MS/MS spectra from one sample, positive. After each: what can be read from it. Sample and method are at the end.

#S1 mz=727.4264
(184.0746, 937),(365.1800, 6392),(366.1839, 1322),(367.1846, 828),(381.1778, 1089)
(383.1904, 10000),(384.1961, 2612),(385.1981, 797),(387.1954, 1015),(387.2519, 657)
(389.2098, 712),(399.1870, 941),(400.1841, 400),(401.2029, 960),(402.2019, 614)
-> Unknown. Observed at 438 s.

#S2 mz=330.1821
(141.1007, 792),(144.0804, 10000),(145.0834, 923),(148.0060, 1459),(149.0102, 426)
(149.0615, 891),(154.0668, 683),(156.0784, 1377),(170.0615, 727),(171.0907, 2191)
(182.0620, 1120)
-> C18H24N3O3+; most likely C18H23N3O3 as [M+H]+. No structure assigned. Likely class: Carboxylic acids and derivatives. Observed at 233 s.
Assigned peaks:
- 171.0907 = C11H11N2+
- 144.0804 = C10H10N+
Chance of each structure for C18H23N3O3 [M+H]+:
- CC(C)CC(NC(=O)C1Cc2c([nH]c3ccccc23)CN1)C(=O)O (in silico) (0.10)
- CCC(C)C(NC(=O)C1Cc2c([nH]c3ccccc23)CN1)C(=O)O (in silico) (0.03)
- other (0.87)

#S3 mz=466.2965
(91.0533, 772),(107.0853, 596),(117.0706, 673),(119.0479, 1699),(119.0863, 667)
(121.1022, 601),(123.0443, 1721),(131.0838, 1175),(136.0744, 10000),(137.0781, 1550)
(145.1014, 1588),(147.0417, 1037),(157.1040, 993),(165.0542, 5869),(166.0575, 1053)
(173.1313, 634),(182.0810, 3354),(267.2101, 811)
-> Lipid FA 20:5 amide of tyrosine (C29H39NO4, [M+H]+), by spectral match. Double-bond position and branching are not determined. Observed at 452 s.
Assigned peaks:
- 267.2101 = C20H27+
- 182.0810 = C9H12NO3+
- 173.1313 = C13H17+
- 165.0542 = C9H9O3+
- 145.1014 = C11H13+
- 136.0744 = C8H10NO+
- 123.0443 = C7H7O2+
- 119.0863 = C9H11+
- 119.0479 = C8H7O+
- 117.0706 = C9H9+
- 107.0853 = C8H11+
- 91.0533 = C7H7+

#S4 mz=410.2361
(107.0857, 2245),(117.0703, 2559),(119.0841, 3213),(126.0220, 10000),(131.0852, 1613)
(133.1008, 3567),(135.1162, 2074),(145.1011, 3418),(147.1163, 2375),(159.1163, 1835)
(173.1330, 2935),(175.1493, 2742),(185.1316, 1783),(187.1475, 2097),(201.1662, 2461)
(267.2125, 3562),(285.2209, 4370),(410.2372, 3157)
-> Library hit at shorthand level: FA 20:5 amide of taurine | C22H35NO4S | [M+H]+. Observed at 399 s.
Assigned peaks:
- 410.2372 = C22H36NO4S+ precursor
- 285.2209 = C20H29O+
- 267.2125 = C17H31S+
- 201.1662 = C12H25S+
- 187.1475 = C14H19+
- 185.1316 = C14H17+
- 173.1330 = C13H17+
- 159.1163 = C12H15+
- 147.1163 = C11H15+
- 145.1011 = C11H13+
- 135.1162 = C10H15+
- 133.1008 = C10H13+
- 131.0852 = C10H11+
- 126.0220 = C2H8NO3S+
- 117.0703 = C9H9+
- 107.0857 = C8H11+

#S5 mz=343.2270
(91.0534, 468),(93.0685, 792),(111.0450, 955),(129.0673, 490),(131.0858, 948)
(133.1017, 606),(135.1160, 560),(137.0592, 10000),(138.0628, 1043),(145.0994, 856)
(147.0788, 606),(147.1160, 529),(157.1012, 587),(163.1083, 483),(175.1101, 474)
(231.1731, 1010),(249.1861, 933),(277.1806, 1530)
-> Composition C22H31O3+; not identified further. Observed at 412 s.
Assigned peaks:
- 277.1806 = C17H25O3+ (C5H6 lost)
- 231.1731 = C16H23O+
- 157.1012 = C12H13+
- 147.1160 = C11H15+
- 137.0592 = C8H9O2+
- 135.1160 = C10H15+
- 133.1017 = C10H13+
- 131.0858 = C10H11+
- 91.0534 = C7H7+
Chance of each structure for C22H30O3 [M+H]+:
- C=CCC=CCC=CCCCCCCCc1cccc(O)c1C(=O)O (0.12)
- other (0.88)

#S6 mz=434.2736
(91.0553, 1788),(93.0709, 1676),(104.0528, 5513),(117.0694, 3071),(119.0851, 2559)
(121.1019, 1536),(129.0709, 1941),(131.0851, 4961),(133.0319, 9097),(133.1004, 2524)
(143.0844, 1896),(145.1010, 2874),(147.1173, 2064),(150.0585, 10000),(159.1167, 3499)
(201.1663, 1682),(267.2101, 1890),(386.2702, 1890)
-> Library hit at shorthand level: FA 20:5 amide of methionine | C25H39NO3S | [M+H]+. The chain is known only by its carbons and double bonds. Observed at 477 s.
Assigned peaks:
- 267.2101 = C20H27+
- 201.1663 = C12H25S+
- 159.1167 = C12H15+
- 150.0585 = C5H12NO2S+
- 147.1173 = C11H15+
- 145.1010 = C11H13+
- 143.0844 = C11H11+
- 133.1004 = C10H13+
- 133.0319 = C5H9O2S+
- 131.0851 = C10H11+
- 121.1019 = C9H13+
- 119.0851 = C9H11+
- 117.0694 = C9H9+
- 104.0528 = C4H10NS+

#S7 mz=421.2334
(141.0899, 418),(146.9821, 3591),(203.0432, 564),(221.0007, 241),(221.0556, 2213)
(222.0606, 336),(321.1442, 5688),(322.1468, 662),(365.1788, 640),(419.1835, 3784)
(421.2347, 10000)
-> C18H39NaO7P+; most likely C18H39O7P as [M+Na]+. No structure assigned. Observed at 439 s.
Assigned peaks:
- 421.2347 = C18H39NaO7P+ precursor
- 321.1442 = C12H27NaO6P+
- 203.0432 = C6H13NaO4P+
- 146.9821 = C2H5NaO4P+
- 141.0899 = C8H13O2+
Chance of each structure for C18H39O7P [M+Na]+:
- Tri(butoxyethyl)phosphate, CCCCOCCOP(=O)(OCCOCCCC)OCCOCCCC (0.17)
- other (0.83)

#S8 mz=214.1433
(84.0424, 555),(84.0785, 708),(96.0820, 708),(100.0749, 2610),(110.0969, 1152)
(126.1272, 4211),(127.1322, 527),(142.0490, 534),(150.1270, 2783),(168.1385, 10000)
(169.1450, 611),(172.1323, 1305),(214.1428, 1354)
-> C11H20NO3+; most likely C11H19NO3 as [M+H]+. No structure assigned. Observed at 277 s.
Assigned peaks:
- 214.1428 = C11H20NO3+ precursor
- 172.1323 = C9H18NO2+ (C2H2O lost)
- 168.1385 = C10H18NO+ (CH2O2 lost)
- 150.1270 = C10H16N+ (CH2O2 + H2O lost)
- 142.0490 = C6H8NO3+ (C5H12 lost)
- 126.1272 = C8H16N+ (C3H4O3 lost)
- 110.0969 = C7H12N+
- 100.0749 = C5H10NO+
Chance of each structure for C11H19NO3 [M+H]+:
- 4-methyl-2-[[(Z)-4-oxopent-2-en-2-yl]amino]pentanoic acid, CC(=O)C=C(C)NC(CC(C)C)C(=O)O (0.30)
- CCC(C)C(NC(C)=CC(C)=O)C(=O)O (in silico) (0.03)
- other (0.67)

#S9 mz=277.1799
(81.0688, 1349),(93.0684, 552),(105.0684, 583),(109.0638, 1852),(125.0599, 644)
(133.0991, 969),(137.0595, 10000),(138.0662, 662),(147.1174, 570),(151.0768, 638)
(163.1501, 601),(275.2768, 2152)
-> Composition C17H25O3+; not identified further. Observed at 347 s.
Assigned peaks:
- 147.1174 = C11H15+
- 137.0595 = C8H9O2+
- 125.0599 = C7H9O2+
- 109.0638 = C7H9O+
- 81.0688 = C6H9+

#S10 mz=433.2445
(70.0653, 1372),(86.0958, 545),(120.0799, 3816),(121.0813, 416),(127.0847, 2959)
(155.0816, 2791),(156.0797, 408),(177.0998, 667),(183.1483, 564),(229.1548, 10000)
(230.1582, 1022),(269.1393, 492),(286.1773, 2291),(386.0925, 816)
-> C22H33N4O5+; most likely C22H32N4O5 as [M+H]+. No structure assigned. Observed at 234 s.
Assigned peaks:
- 229.1548 = C11H21N2O3+
- 183.1483 = C10H19N2O+
- 156.0797 = C11H10N+
- 155.0816 = C7H11N2O2+
- 120.0799 = C8H10N+
- 86.0958 = C5H12N+
- 70.0653 = C4H8N+
Chance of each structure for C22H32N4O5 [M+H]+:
- CCC(C)C(NC(=O)C1CCCN1C(=O)C(Cc1ccccc1)NC(=O)CN)C(=O)O (in silico) (0.07)
- CC(C)CC(NC(=O)C1CCCN1C(=O)C(Cc1ccccc1)NC(=O)CN)C(=O)O (in silico) (0.03)
- other (0.90)

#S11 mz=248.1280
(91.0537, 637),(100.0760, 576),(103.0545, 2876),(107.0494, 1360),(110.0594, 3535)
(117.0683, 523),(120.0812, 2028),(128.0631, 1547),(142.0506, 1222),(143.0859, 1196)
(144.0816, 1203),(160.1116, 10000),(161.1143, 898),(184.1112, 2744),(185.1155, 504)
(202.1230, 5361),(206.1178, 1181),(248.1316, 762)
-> C14H18NO3+; most likely C14H17NO3 as [M+H]+. No structure assigned. Likely class: Carboxylic acids and derivatives. Observed at 287 s.
Assigned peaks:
- 206.1178 = C12H16NO2+ (C2H2O lost)
- 202.1230 = C13H16NO+ (CH2O2 lost)
- 184.1112 = C13H14N+ (CH2O2 + H2O lost)
- 160.1116 = C11H14N+ (C3H4O3 lost)
- 143.0859 = C11H11+
- 142.0506 = C6H8NO3+
- 120.0812 = C8H10N+
- 110.0594 = C6H8NO+
- 107.0494 = C7H7O+
- 103.0545 = C8H7+
- 100.0760 = C5H10NO+
- 91.0537 = C7H7+
Chance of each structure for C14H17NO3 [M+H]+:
- 2-(4-oxopent-2-en-2-ylamino)-3-phenylpropanoic acid, CC(=O)C=C(C)NC(Cc1ccccc1)C(=O)O (0.44)
- other (0.56)

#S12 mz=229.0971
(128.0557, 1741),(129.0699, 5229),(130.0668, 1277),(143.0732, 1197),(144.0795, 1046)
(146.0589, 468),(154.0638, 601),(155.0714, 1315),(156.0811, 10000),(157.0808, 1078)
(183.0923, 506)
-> Composition C13H13N2O2+; not identified further. Observed at 243 s.
Assigned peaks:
- 183.0923 = C12H11N2+ (CH2O2 lost)
- 156.0811 = C11H10N+ (C2H3NO2 lost)
- 154.0638 = C11H8N+ (C2H5NO2 lost)
- 146.0589 = C9H8NO+ (C4H5NO lost)
- 144.0795 = C10H10N+ (C3H3NO2 lost)
- 143.0732 = C10H9N+•
- 129.0699 = C10H9+

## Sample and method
Source given for the study: food metagenome
Mass spectrometer: maXis
Sample: method: C18 reverse phase UHPLC, ESI positive, Bruker maXis impact HD; setting: solid material, frozen; material: Squid_raw; extract: ethanol-water (19:1)
Title: GFOP - Food - Beverage - Data set 1
